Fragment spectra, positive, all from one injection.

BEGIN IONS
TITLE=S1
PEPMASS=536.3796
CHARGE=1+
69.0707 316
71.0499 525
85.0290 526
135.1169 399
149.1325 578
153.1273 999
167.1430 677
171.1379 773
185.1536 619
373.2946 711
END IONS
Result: C27H54NO9+; most likely C27H50O9 as [M+NH4]+. No structure assigned. (p = 1.00). Retention 5.4 min.
Annotated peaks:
69.0707 = C5H9+
71.0499 = C4H7O+
85.0290 = C4H5O2+
135.1169 = C10H15+
149.1325 = C11H17+
153.1273 = C10H17O+
167.1430 = C11H19O+
171.1379 = C10H19O2+
185.1536 = C11H21O2+
373.2946 = C21H41O5+
Possible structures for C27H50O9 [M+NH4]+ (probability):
CCCCCCCCC(CC(=O)OC(CCCCCCC)CC(=O)O)OC1OC(C)C(O)C(O)C1O: 0.07
CCCCCCCCC(CC(=O)O)OC(=O)CC(CCCCCCC)OC1OC(C)C(O)C(O)C1O (in silico): 0.03
none of these: 0.90

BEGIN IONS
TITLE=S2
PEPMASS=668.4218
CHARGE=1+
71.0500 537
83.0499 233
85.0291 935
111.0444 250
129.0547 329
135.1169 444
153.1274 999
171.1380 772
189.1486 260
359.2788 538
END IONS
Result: C32H62NO13+; most likely C32H58O13 as [M+NH4]+. No structure assigned. (p = 1.00). Retention 5.0 min.
Annotated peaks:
71.0500 = C4H7O+
83.0499 = C5H7O+
85.0291 = C4H5O2+
111.0444 = C6H7O2+
129.0547 = C6H9O3+
135.1169 = C10H15+
153.1274 = C10H17O+
171.1380 = C10H19O2+
189.1486 = C10H21O3+
359.2788 = C20H39O5+
Possible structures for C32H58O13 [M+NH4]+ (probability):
Rha-Rha-C10-C10, CCCCCCCC(CC(=O)O)OC(=O)CC(CCCCCCC)OC1OC(C)C(O)C(O)C1OC1OC(C)C(O)C(O)C1O: 0.33
CCCCCCCC(CC(=O)O)OC(=O)CC(CCCCCCC)OC1OC(C)C(O)C(OC2OC(C)C(O)C(O)C2O)C1O: 0.06
none of these: 0.61

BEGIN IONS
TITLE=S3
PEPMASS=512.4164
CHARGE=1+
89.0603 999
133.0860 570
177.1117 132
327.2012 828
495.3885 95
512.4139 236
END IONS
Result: C26H58NO8+; most likely C26H54O8 as [M+NH4]+. No structure assigned. Likely class: Organooxygen compounds. (p = 0.96). Retention 5.4 min.
Annotated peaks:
89.0603 = C4H9O2+
133.0860 = C6H13O3+
177.1117 = C8H17O4+
327.2012 = C14H31O8+
495.3885 = C26H55O8+ (NH3 lost)
512.4139 = precursor
Possible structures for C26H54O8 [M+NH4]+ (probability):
Dodecylheptaglycol, CCCCCCCCCCCCOCCOCCOCCOCCOCCOCCOCCO: 0.30
CCCCCCCCCCC(C)OCCOCCOCCOCCOCCOCCOCCO (in silico): 0.05
none of these: 0.65

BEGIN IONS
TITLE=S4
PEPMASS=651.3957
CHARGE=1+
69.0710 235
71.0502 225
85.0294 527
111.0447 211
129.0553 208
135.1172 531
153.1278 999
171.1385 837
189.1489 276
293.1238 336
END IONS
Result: C32H59O13+; most likely C32H58O13 as [M+H]+. No structure assigned. (p = 1.00). Retention 4.9 min.
Annotated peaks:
69.0710 = C5H9+
71.0502 = C4H7O+
85.0294 = C4H5O2+
111.0447 = C6H7O2+
129.0553 = C6H9O3+
135.1172 = C10H15+
153.1278 = C10H17O+
171.1385 = C10H19O2+
189.1489 = C10H21O3+
293.1238 = C12H21O8+
Possible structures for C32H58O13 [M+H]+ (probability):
Rha-Rha-C10-C10, CCCCCCCC(CC(=O)O)OC(=O)CC(CCCCCCC)OC1OC(C)C(O)C(O)C1OC1OC(C)C(O)C(O)C1O: 0.20
CCCCCCCC(CC(=O)O)OC(=O)CC(CCCCCCC)OC1OC(C)C(O)C(OC2OC(C)C(O)C(O)C2O)C1O: 0.05
none of these: 0.75

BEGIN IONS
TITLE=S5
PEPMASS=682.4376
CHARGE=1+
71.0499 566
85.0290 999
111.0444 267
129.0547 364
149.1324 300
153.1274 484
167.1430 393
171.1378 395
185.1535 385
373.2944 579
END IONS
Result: C33H64NO13+; most likely C33H60O13 as [M+NH4]+. No structure assigned. (p = 1.00). Retention 5.1 min.
Annotated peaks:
71.0499 = C4H7O+
85.0290 = C4H5O2+
111.0444 = C6H7O2+
129.0547 = C6H9O3+
149.1324 = C11H17+
153.1274 = C10H17O+
167.1430 = C11H19O+
171.1378 = C10H19O2+
185.1535 = C11H21O2+
373.2944 = C21H41O5+

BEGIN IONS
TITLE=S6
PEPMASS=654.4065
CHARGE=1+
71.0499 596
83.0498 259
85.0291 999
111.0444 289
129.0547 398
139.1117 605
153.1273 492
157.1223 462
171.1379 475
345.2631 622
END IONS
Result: C31H60NO13+; most likely C31H56O13 as [M+NH4]+. No structure assigned. Likely class: Fatty Acyls. (p = 1.00). Retention 4.6 min.
Annotated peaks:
71.0499 = C4H7O+
83.0498 = C5H7O+
85.0291 = C4H5O2+
111.0444 = C6H7O2+
129.0547 = C6H9O3+
139.1117 = C9H15O+
153.1273 = C10H17O+
157.1223 = C9H17O2+
171.1379 = C10H19O2+
345.2631 = C19H37O5+

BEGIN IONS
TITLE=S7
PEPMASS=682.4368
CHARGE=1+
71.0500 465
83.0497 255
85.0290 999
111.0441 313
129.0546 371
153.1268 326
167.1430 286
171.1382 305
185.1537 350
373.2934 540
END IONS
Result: C33H64NO13+; most likely C33H60O13 as [M+NH4]+. No structure assigned. (p = 0.98). Retention 5.2 min.
Annotated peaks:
71.0500 = C4H7O+
83.0497 = C5H7O+
85.0290 = C4H5O2+
111.0441 = C6H7O2+
129.0546 = C6H9O3+
153.1268 = C10H17O+
167.1430 = C11H19O+
171.1382 = C10H19O2+
185.1537 = C11H21O2+

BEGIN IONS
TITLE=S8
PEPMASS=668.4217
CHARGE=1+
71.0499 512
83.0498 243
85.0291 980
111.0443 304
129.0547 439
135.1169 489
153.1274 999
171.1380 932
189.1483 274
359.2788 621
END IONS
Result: C32H62NO13+; most likely C32H58O13 as [M+NH4]+. No structure assigned. (p = 1.00). Retention 5.1 min.
Annotated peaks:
71.0499 = C4H7O+
83.0498 = C5H7O+
85.0291 = C4H5O2+
111.0443 = C6H7O2+
129.0547 = C6H9O3+
135.1169 = C10H15+
153.1274 = C10H17O+
171.1380 = C10H19O2+
189.1483 = C10H21O3+
359.2788 = C20H39O5+
Possible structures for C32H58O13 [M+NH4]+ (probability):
Rha-Rha-C10-C10, CCCCCCCC(CC(=O)O)OC(=O)CC(CCCCCCC)OC1OC(C)C(O)C(O)C1OC1OC(C)C(O)C(O)C1O: 0.33
CCCCCCCC(CC(=O)O)OC(=O)CC(CCCCCCC)OC1OC(C)C(O)C(OC2OC(C)C(O)C(O)C2O)C1O: 0.06
none of these: 0.61

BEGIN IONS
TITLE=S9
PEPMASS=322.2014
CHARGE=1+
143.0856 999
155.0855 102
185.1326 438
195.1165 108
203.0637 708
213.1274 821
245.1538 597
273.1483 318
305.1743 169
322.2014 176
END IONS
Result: C18H28NO4+; most likely C18H24O4 as [M+NH4]+. No structure assigned. (p = 0.97). Retention 4.4 min.
Annotated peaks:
143.0856 = C11H11+
155.0855 = C12H11+
185.1326 = C14H17+
195.1165 = C15H15+
213.1274 = C15H17O+
245.1538 = C16H21O2+ (C2H7NO2 lost)
273.1483 = C17H21O3+ (CH7NO lost)
305.1743 = C18H25O4+ (NH3 lost)
322.2014 = precursor

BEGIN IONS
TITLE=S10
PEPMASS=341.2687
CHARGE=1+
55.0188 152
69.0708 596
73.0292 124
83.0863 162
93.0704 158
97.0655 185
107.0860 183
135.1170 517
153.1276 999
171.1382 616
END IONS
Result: Ion formula C20H37O4+; adduct and structure open. (p = 1.00). Retention 4.9 min.
Annotated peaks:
55.0188 = C3H3O+
69.0708 = C5H9+
73.0292 = C3H5O2+
83.0863 = C6H11+
93.0704 = C7H9+
97.0655 = C6H9O+
107.0860 = C8H11+
135.1170 = C10H15+
153.1276 = C10H17O+
171.1382 = C10H19O2+

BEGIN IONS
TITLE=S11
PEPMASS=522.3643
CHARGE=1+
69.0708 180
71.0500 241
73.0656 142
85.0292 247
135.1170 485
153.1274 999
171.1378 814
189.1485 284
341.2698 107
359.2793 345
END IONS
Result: [M+NH4]+ of C26H48O9: Rha-C10-C10, CCCCCCCC(CC(=O)O)OC(=O)CC(CCCCCCC)OC1OC(C)C(O)C(O)C1O, or an isomer much like it. (p = 0.93). Retention 5.4 min.
Annotated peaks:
69.0708 = C5H9+
71.0500 = C4H7O+
73.0656 = C4H9O+
85.0292 = C4H5O2+
135.1170 = C10H15+
153.1274 = C10H17O+
171.1378 = C10H19O2+
189.1485 = C10H21O3+
341.2698 = C20H37O4+
359.2793 = C20H39O5+
Possible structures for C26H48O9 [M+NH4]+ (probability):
Rha-C10-C10, CCCCCCCC(CC(=O)O)OC(=O)CC(CCCCCCC)OC1OC(C)C(O)C(O)C1O: 0.48
CCCCCCCCCCCC(CC(=O)OC(CCC)CC(=O)O)OC1OC(C)C(O)C(O)C1O: 0.07
none of these: 0.45

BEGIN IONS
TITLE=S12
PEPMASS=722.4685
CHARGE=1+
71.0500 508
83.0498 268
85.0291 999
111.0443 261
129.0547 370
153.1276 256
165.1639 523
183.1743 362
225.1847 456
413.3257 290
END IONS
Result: C36H68NO13+; most likely C36H64O13 as [M+NH4]+. No structure assigned. (p = 1.00). Retention 5.7 min.
Annotated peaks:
71.0500 = C4H7O+
83.0498 = C5H7O+
85.0291 = C4H5O2+
111.0443 = C6H7O2+
129.0547 = C6H9O3+
153.1276 = C10H17O+
165.1639 = C12H21+
183.1743 = C12H23O+
225.1847 = C14H25O2+
413.3257 = C24H45O5+

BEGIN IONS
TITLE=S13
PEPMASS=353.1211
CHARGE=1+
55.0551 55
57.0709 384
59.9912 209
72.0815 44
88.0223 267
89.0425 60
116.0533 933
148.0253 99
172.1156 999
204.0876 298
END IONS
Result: No confident match or formula. Retention 5.7 min.

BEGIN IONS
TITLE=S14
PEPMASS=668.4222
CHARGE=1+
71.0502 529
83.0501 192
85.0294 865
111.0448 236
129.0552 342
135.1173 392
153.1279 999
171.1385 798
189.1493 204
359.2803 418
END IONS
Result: C32H62NO13+; most likely C32H58O13 as [M+NH4]+. No structure assigned. (p = 1.00). Retention 4.9 min.
Annotated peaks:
71.0502 = C4H7O+
83.0501 = C5H7O+
85.0294 = C4H5O2+
111.0448 = C6H7O2+
129.0552 = C6H9O3+
135.1173 = C10H15+
153.1279 = C10H17O+
171.1385 = C10H19O2+
189.1493 = C10H21O3+
359.2803 = C20H39O5+
Possible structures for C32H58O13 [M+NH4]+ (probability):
Rha-Rha-C10-C10, CCCCCCCC(CC(=O)O)OC(=O)CC(CCCCCCC)OC1OC(C)C(O)C(O)C1OC1OC(C)C(O)C(O)C1O: 0.33
CCCCCCCC(CC(=O)O)OC(=O)CC(CCCCCCC)OC1OC(C)C(O)C(OC2OC(C)C(O)C(O)C2O)C1O: 0.06
none of these: 0.61

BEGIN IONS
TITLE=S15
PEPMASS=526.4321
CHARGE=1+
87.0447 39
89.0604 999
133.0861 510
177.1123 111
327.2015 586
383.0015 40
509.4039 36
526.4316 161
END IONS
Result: C27H60NO8+; most likely C27H56O8 as [M+NH4]+. No structure assigned. (p = 0.98). Retention 5.7 min.
Annotated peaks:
327.2015 = C14H31O8+
526.4316 = precursor
Possible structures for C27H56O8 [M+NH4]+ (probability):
CCCCCCCCCCCCCOCCOCCOCCOCCOCCOCCOCCO: 0.19
CCCCCCCCCCCC(C)OCCOCCOCCOCCOCCOCCOCCO (in silico): 0.10
none of these: 0.71

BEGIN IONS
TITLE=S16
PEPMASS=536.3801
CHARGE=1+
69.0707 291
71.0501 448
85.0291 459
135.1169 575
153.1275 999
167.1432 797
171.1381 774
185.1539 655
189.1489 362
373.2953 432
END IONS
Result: C27H54NO9+; most likely C27H50O9 as [M+NH4]+. No structure assigned. (p = 1.00). Retention 5.3 min.
Annotated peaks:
69.0707 = C5H9+
71.0501 = C4H7O+
85.0291 = C4H5O2+
135.1169 = C10H15+
153.1275 = C10H17O+
167.1432 = C11H19O+
171.1381 = C10H19O2+
185.1539 = C11H21O2+
189.1489 = C10H21O3+
373.2953 = C21H41O5+
Possible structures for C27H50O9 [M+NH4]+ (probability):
CCCCCCCCC(CC(=O)OC(CCCCCCC)CC(=O)O)OC1OC(C)C(O)C(O)C1O: 0.07
CCCCCCCCC(CC(=O)O)OC(=O)CC(CCCCCCC)OC1OC(C)C(O)C(O)C1O (in silico): 0.03
none of these: 0.90

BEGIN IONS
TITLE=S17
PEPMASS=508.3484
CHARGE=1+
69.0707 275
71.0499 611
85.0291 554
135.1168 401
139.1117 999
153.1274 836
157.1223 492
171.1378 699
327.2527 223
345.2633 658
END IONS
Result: C25H50NO9+; most likely C25H46O9 as [M+NH4]+. No structure assigned. Likely class: Fatty Acyls. (p = 1.00). Retention 4.8 min.
Annotated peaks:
69.0707 = C5H9+
71.0499 = C4H7O+
85.0291 = C4H5O2+
135.1168 = C10H15+
139.1117 = C9H15O+
153.1274 = C10H17O+
157.1223 = C9H17O2+
171.1378 = C10H19O2+
327.2527 = C19H35O4+
345.2633 = C19H37O5+
Possible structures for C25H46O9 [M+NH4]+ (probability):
CCCCCCCC(CC(=O)O)OC(=O)CC(CCCCCC)OC1OC(C)C(O)C(O)C1O: 0.13
CCCCCCCC(CC(=O)OC(CCCCCC)CC(=O)O)OC1OC(C)C(O)C(O)C1O (in silico): 0.05
none of these: 0.82

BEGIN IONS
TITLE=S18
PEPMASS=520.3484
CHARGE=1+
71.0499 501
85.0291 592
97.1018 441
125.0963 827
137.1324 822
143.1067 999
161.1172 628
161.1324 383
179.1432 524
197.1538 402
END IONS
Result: C26H50NO9+; most likely C26H46O9 as [M+NH4]+. No structure assigned. (p = 0.95). Retention 5.0 min.
Annotated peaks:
71.0499 = C4H7O+
85.0291 = C4H5O2+
97.1018 = C7H13+
125.0963 = C8H13O+
137.1324 = C10H17+
143.1067 = C8H15O2+
161.1172 = C8H17O3+
161.1324 = C12H17+
179.1432 = C12H19O+
197.1538 = C12H21O2+

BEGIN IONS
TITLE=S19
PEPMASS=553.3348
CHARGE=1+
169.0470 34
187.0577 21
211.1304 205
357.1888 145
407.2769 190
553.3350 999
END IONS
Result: C28H50NaO9+; most likely C28H50O9 as [M+Na]+. No structure assigned. Likely class: Fatty Acyls. (p = 0.99). Retention 5.5 min.
Annotated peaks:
169.0470 = C6H10NaO4+
187.0577 = C6H12NaO5+
211.1304 = C10H20NaO3+
357.1888 = C16H30NaO7+
407.2769 = C22H40NaO5+
553.3350 = precursor
Possible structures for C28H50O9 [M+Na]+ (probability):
CCCCCCC=CCC(CC(=O)OC(CCCCCCC)CC(=O)O)OC1OC(C)C(O)C(O)C1O: 0.12
CCCCCCCC=CC(CC(=O)O)OC(=O)CC(CCCCCCC)OC1OC(C)C(O)C(O)C1O (in silico): 0.11
none of these: 0.77

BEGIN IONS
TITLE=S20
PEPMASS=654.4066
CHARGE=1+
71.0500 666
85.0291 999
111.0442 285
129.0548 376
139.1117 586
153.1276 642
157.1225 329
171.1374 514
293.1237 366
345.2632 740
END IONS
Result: C31H60NO13+; most likely C31H56O13 as [M+NH4]+. No structure assigned. Likely class: Fatty Acyls. (p = 0.99). Retention 4.5 min.
Annotated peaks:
71.0500 = C4H7O+
85.0291 = C4H5O2+
111.0442 = C6H7O2+
129.0548 = C6H9O3+
139.1117 = C9H15O+
153.1276 = C10H17O+
157.1225 = C9H17O2+
171.1374 = C10H19O2+
293.1237 = C12H21O8+
345.2632 = C19H37O5+

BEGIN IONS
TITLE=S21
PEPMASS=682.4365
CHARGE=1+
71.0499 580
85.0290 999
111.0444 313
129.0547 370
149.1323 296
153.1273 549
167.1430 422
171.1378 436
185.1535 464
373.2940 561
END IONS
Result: C33H64NO13+; most likely C33H60O13 as [M+NH4]+. No structure assigned. (p = 1.00). Retention 5.2 min.
Annotated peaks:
71.0499 = C4H7O+
85.0290 = C4H5O2+
111.0444 = C6H7O2+
129.0547 = C6H9O3+
149.1323 = C11H17+
153.1273 = C10H17O+
167.1430 = C11H19O+
171.1378 = C10H19O2+
185.1535 = C11H21O2+
373.2940 = C21H41O5+

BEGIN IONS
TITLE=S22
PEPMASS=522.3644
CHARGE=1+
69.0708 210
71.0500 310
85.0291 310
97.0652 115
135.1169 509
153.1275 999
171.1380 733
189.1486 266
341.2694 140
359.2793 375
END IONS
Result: [M+NH4]+ of C26H48O9: Rha-C10-C10, CCCCCCCC(CC(=O)O)OC(=O)CC(CCCCCCC)OC1OC(C)C(O)C(O)C1O, or an isomer much like it. (p = 0.94). Retention 5.3 min.
Annotated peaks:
69.0708 = C5H9+
71.0500 = C4H7O+
85.0291 = C4H5O2+
97.0652 = C6H9O+
135.1169 = C10H15+
153.1275 = C10H17O+
171.1380 = C10H19O2+
189.1486 = C10H21O3+
341.2694 = C20H37O4+
359.2793 = C20H39O5+
Possible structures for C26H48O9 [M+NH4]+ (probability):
Rha-C10-C10, CCCCCCCC(CC(=O)O)OC(=O)CC(CCCCCCC)OC1OC(C)C(O)C(O)C1O: 0.48
CCCCCCCCCCCC(CC(=O)OC(CCC)CC(=O)O)OC1OC(C)C(O)C(O)C1O: 0.07
none of these: 0.45

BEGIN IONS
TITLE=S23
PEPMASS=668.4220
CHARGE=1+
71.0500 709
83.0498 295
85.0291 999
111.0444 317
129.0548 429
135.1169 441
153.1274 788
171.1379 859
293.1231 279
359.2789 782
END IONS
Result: C32H62NO13+; most likely C32H58O13 as [M+NH4]+. No structure assigned. (p = 1.00). Retention 5.0 min.
Annotated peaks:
71.0500 = C4H7O+
83.0498 = C5H7O+
85.0291 = C4H5O2+
111.0444 = C6H7O2+
129.0548 = C6H9O3+
135.1169 = C10H15+
153.1274 = C10H17O+
171.1379 = C10H19O2+
293.1231 = C12H21O8+
359.2789 = C20H39O5+
Possible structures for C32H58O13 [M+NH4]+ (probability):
Rha-Rha-C10-C10, CCCCCCCC(CC(=O)O)OC(=O)CC(CCCCCCC)OC1OC(C)C(O)C(O)C1OC1OC(C)C(O)C(O)C1O: 0.33
CCCCCCCC(CC(=O)O)OC(=O)CC(CCCCCCC)OC1OC(C)C(O)C(OC2OC(C)C(O)C(O)C2O)C1O: 0.06
none of these: 0.61

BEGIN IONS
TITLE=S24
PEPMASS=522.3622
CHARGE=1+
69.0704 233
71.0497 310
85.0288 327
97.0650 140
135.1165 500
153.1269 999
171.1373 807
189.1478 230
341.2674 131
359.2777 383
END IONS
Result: [M+NH4]+ of C26H48O9: Rha-C10-C10, CCCCCCCC(CC(=O)O)OC(=O)CC(CCCCCCC)OC1OC(C)C(O)C(O)C1O, or an isomer much like it. (p = 0.94). Retention 5.2 min.
Annotated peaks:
69.0704 = C5H9+
71.0497 = C4H7O+
85.0288 = C4H5O2+
97.0650 = C6H9O+
135.1165 = C10H15+
153.1269 = C10H17O+
171.1373 = C10H19O2+
189.1478 = C10H21O3+
341.2674 = C20H37O4+
Possible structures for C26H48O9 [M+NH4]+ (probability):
Rha-C10-C10, CCCCCCCC(CC(=O)O)OC(=O)CC(CCCCCCC)OC1OC(C)C(O)C(O)C1O: 0.48
CCCCCCCCCCCC(CC(=O)OC(CCC)CC(=O)O)OC1OC(C)C(O)C(O)C1O: 0.07
none of these: 0.45

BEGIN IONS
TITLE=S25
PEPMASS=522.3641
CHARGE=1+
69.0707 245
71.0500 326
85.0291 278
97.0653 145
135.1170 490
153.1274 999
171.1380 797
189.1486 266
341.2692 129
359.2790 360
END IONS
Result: [M+NH4]+ of C26H48O9: Rha-C10-C10, CCCCCCCC(CC(=O)O)OC(=O)CC(CCCCCCC)OC1OC(C)C(O)C(O)C1O, or an isomer much like it. Likely class: Fatty Acyls. (p = 0.94). Retention 5.4 min.
Annotated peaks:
69.0707 = C5H9+
71.0500 = C4H7O+
85.0291 = C4H5O2+
97.0653 = C6H9O+
135.1170 = C10H15+
153.1274 = C10H17O+
171.1380 = C10H19O2+
189.1486 = C10H21O3+
341.2692 = C20H37O4+
359.2790 = C20H39O5+
Possible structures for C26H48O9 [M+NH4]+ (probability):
Rha-C10-C10, CCCCCCCC(CC(=O)O)OC(=O)CC(CCCCCCC)OC1OC(C)C(O)C(O)C1O: 0.48
CCCCCCCCCCCC(CC(=O)OC(CCC)CC(=O)O)OC1OC(C)C(O)C(O)C1O: 0.07
none of these: 0.45

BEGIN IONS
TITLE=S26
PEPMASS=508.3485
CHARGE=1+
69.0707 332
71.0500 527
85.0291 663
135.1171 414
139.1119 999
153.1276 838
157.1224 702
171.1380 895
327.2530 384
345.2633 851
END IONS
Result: C25H50NO9+; most likely C25H46O9 as [M+NH4]+. No structure assigned. (p = 1.00). Retention 4.9 min.
Annotated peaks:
69.0707 = C5H9+
71.0500 = C4H7O+
85.0291 = C4H5O2+
135.1171 = C10H15+
139.1119 = C9H15O+
153.1276 = C10H17O+
157.1224 = C9H17O2+
171.1380 = C10H19O2+
327.2530 = C19H35O4+
345.2633 = C19H37O5+
Possible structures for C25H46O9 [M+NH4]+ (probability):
CCCCCCCC(CC(=O)O)OC(=O)CC(CCCCCC)OC1OC(C)C(O)C(O)C1O: 0.13
CCCCCCCC(CC(=O)OC(CCCCCC)CC(=O)O)OC1OC(C)C(O)C(O)C1O (in silico): 0.05
none of these: 0.82

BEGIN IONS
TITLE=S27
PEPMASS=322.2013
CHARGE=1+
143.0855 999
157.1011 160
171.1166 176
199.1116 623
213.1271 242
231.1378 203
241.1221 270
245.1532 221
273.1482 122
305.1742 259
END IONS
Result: C18H28NO4+; most likely C18H24O4 as [M+NH4]+. No structure assigned. (p = 0.82). Retention 4.5 min.
Annotated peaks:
143.0855 = C11H11+
157.1011 = C12H13+
171.1166 = C13H15+
213.1271 = C15H17O+
231.1378 = C15H19O2+ (C3H9NO2 lost)
241.1221 = C16H17O2+ (C2H11NO2 lost)
245.1532 = C16H21O2+ (C2H7NO2 lost)
273.1482 = C17H21O3+ (CH7NO lost)
305.1742 = C18H25O4+ (NH3 lost)
Possible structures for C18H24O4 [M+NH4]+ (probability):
CCC1(CC)c2ccccc2CC(C(=O)OC)C1C(=O)OC: 0.06
COC(=O)C1Cc2ccccc2C(C)(C(C)C)C1C(=O)OC: 0.05
COC(=O)CCCC1(CC(=O)OC)CCc2ccccc2C1: 0.03
none of these: 0.86

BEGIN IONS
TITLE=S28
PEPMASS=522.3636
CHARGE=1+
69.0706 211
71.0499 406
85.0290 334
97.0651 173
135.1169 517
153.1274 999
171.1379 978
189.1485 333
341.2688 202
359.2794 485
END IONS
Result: [M+NH4]+ of C26H48O9: Rha-C10-C10, CCCCCCCC(CC(=O)O)OC(=O)CC(CCCCCCC)OC1OC(C)C(O)C(O)C1O, or an isomer much like it. (p = 0.94). Retention 5.2 min.
Annotated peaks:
69.0706 = C5H9+
71.0499 = C4H7O+
85.0290 = C4H5O2+
97.0651 = C6H9O+
135.1169 = C10H15+
153.1274 = C10H17O+
171.1379 = C10H19O2+
189.1485 = C10H21O3+
341.2688 = C20H37O4+
359.2794 = C20H39O5+
Possible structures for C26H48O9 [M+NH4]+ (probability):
Rha-C10-C10, CCCCCCCC(CC(=O)O)OC(=O)CC(CCCCCCC)OC1OC(C)C(O)C(O)C1O: 0.48
CCCCCCCCCCCC(CC(=O)OC(CCC)CC(=O)O)OC1OC(C)C(O)C(O)C1O: 0.07
none of these: 0.45

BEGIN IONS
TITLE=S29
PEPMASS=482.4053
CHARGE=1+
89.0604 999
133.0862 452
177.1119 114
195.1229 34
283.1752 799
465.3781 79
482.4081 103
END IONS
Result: C25H56NO7+; most likely C25H52O7 as [M+NH4]+. No structure assigned. (p = 0.93). Retention 5.7 min.
Annotated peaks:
283.1752 = C12H27O7+
465.3781 = C25H53O7+ (NH3 lost)
482.4081 = precursor
Possible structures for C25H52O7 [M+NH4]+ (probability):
CCCCCCCCCCCCCOCCOCCOCCOCCOCCOCCO: 0.28
CCCCCCCCCCCC(C)OCCOCCOCCOCCOCCOCCO (in silico): 0.06
none of these: 0.66

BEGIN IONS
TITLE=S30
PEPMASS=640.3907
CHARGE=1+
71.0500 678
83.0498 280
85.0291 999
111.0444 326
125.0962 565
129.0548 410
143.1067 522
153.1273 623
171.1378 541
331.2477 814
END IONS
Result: C30H58NO13+; most likely C30H54O13 as [M+NH4]+. No structure assigned. (p = 1.00). Retention 4.3 min.
Annotated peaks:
71.0500 = C4H7O+
83.0498 = C5H7O+
85.0291 = C4H5O2+
111.0444 = C6H7O2+
125.0962 = C8H13O+
129.0548 = C6H9O3+
143.1067 = C8H15O2+
153.1273 = C10H17O+
171.1378 = C10H19O2+
331.2477 = C18H35O5+
Possible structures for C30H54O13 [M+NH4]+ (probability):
CCCCCCCC(CC(=O)OC(CCCCC)CC(=O)O)OC1OC(C)C(O)C(O)C1OC1OC(C)C(O)C(O)C1O: 0.10
CCCCCCCC(CC(=O)O)OC(=O)CC(CCCCC)OC1OC(C)C(O)C(O)C1OC1OC(C)C(O)C(O)C1O: 0.06
none of these: 0.84

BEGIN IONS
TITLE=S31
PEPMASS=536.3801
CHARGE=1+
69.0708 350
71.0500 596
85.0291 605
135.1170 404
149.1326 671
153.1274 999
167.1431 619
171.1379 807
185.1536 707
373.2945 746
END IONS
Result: C27H54NO9+; most likely C27H50O9 as [M+NH4]+. No structure assigned. (p = 1.00). Retention 5.4 min.
Annotated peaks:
69.0708 = C5H9+
71.0500 = C4H7O+
85.0291 = C4H5O2+
135.1170 = C10H15+
149.1326 = C11H17+
153.1274 = C10H17O+
167.1431 = C11H19O+
171.1379 = C10H19O2+
185.1536 = C11H21O2+
373.2945 = C21H41O5+
Possible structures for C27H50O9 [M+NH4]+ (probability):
CCCCCCCCC(CC(=O)OC(CCCCCCC)CC(=O)O)OC1OC(C)C(O)C(O)C1O: 0.07
CCCCCCCCC(CC(=O)O)OC(=O)CC(CCCCCCC)OC1OC(C)C(O)C(O)C1O (in silico): 0.03
none of these: 0.90

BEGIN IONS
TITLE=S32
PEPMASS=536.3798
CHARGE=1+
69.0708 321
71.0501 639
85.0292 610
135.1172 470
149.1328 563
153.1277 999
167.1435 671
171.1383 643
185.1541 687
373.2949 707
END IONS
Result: C27H54NO9+; most likely C27H50O9 as [M+NH4]+. No structure assigned. (p = 1.00). Retention 5.5 min.
Annotated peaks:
69.0708 = C5H9+
71.0501 = C4H7O+
85.0292 = C4H5O2+
135.1172 = C10H15+
149.1328 = C11H17+
153.1277 = C10H17O+
167.1435 = C11H19O+
171.1383 = C10H19O2+
185.1541 = C11H21O2+
373.2949 = C21H41O5+
Possible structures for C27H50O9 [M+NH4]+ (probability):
CCCCCCCCC(CC(=O)OC(CCCCCCC)CC(=O)O)OC1OC(C)C(O)C(O)C1O: 0.07
CCCCCCCCC(CC(=O)O)OC(=O)CC(CCCCCCC)OC1OC(C)C(O)C(O)C1O (in silico): 0.03
none of these: 0.90

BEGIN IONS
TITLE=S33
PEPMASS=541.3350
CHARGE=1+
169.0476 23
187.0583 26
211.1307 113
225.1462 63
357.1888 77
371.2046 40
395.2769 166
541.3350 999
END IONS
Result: C27H50NaO9+; most likely C27H50O9 as [M+Na]+. No structure assigned. Likely class: Fatty Acyls. (p = 0.99). Retention 5.5 min.
Annotated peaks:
169.0476 = C6H10NaO4+
187.0583 = C6H12NaO5+
211.1307 = C10H20NaO3+
225.1462 = C11H22NaO3+
357.1888 = C16H30NaO7+
371.2046 = C17H32NaO7+
395.2769 = C21H40NaO5+
541.3350 = precursor
Possible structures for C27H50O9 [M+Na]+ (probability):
CCCCCCCCC(CC(=O)OC(CCCCCCC)CC(=O)O)OC1OC(C)C(O)C(O)C1O: 0.07
CCCCCCCCC(CC(=O)O)OC(=O)CC(CCCCCCC)OC1OC(C)C(O)C(O)C1O (in silico): 0.06
none of these: 0.87

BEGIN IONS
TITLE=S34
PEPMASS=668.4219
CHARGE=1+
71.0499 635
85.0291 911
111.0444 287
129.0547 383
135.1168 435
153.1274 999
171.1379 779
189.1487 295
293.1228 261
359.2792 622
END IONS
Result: C32H62NO13+; most likely C32H58O13 as [M+NH4]+. No structure assigned. (p = 1.00). Retention 4.8 min.
Annotated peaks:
71.0499 = C4H7O+
85.0291 = C4H5O2+
111.0444 = C6H7O2+
129.0547 = C6H9O3+
135.1168 = C10H15+
153.1274 = C10H17O+
171.1379 = C10H19O2+
189.1487 = C10H21O3+
293.1228 = C12H21O8+
359.2792 = C20H39O5+
Possible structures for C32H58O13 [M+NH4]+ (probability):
Rha-Rha-C10-C10, CCCCCCCC(CC(=O)O)OC(=O)CC(CCCCCCC)OC1OC(C)C(O)C(O)C1OC1OC(C)C(O)C(O)C1O: 0.33
CCCCCCCC(CC(=O)O)OC(=O)CC(CCCCCCC)OC1OC(C)C(O)C(OC2OC(C)C(O)C(O)C2O)C1O: 0.06
none of these: 0.61

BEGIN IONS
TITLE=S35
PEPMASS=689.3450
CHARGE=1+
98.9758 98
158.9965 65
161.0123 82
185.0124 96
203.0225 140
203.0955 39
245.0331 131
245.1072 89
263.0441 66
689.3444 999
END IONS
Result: Unknown. Retention 4.9 min.

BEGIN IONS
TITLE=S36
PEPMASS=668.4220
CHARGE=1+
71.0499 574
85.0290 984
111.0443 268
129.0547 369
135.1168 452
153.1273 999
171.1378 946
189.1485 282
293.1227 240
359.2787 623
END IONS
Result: C32H62NO13+; most likely C32H58O13 as [M+NH4]+. No structure assigned. (p = 1.00). Retention 5.0 min.
Annotated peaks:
71.0499 = C4H7O+
85.0290 = C4H5O2+
111.0443 = C6H7O2+
129.0547 = C6H9O3+
135.1168 = C10H15+
153.1273 = C10H17O+
171.1378 = C10H19O2+
189.1485 = C10H21O3+
293.1227 = C12H21O8+
359.2787 = C20H39O5+
Possible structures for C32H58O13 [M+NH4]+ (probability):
Rha-Rha-C10-C10, CCCCCCCC(CC(=O)O)OC(=O)CC(CCCCCCC)OC1OC(C)C(O)C(O)C1OC1OC(C)C(O)C(O)C1O: 0.33
CCCCCCCC(CC(=O)O)OC(=O)CC(CCCCCCC)OC1OC(C)C(O)C(OC2OC(C)C(O)C(O)C2O)C1O: 0.06
none of these: 0.61

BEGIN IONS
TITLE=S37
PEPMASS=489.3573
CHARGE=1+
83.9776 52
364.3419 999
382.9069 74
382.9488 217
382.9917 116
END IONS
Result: Not annotated. Retention 5.6 min.

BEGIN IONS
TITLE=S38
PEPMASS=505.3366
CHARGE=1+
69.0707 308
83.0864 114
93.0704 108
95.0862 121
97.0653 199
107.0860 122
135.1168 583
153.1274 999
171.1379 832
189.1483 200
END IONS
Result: Tentative: Rha-C10-C10 (C26H48O9, [M+H]+), CCCCCCCC(CC(=O)O)OC(=O)CC(CCCCCCC)OC1OC(C)C(O)C(O)C1O, or a close isomer. Retention 5.2 min.
Annotated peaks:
83.0864 = C6H11+
93.0704 = C7H9+
95.0862 = C7H11+
97.0653 = C6H9O+
107.0860 = C8H11+
135.1168 = C10H15+
153.1274 = C10H17O+
171.1379 = C10H19O2+
189.1483 = C10H21O3+

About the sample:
MS platform: Q Exactive Focus
Preparation in this study: UHPLC-HRMS on a Q Exactive Focus in positive ionisation mode.
Method: UHPLC-HRMS Q Exactive Focus positive mode
Run type: pooled QC
Data set: PA M1 PA14 dataset workshop material
MassIVE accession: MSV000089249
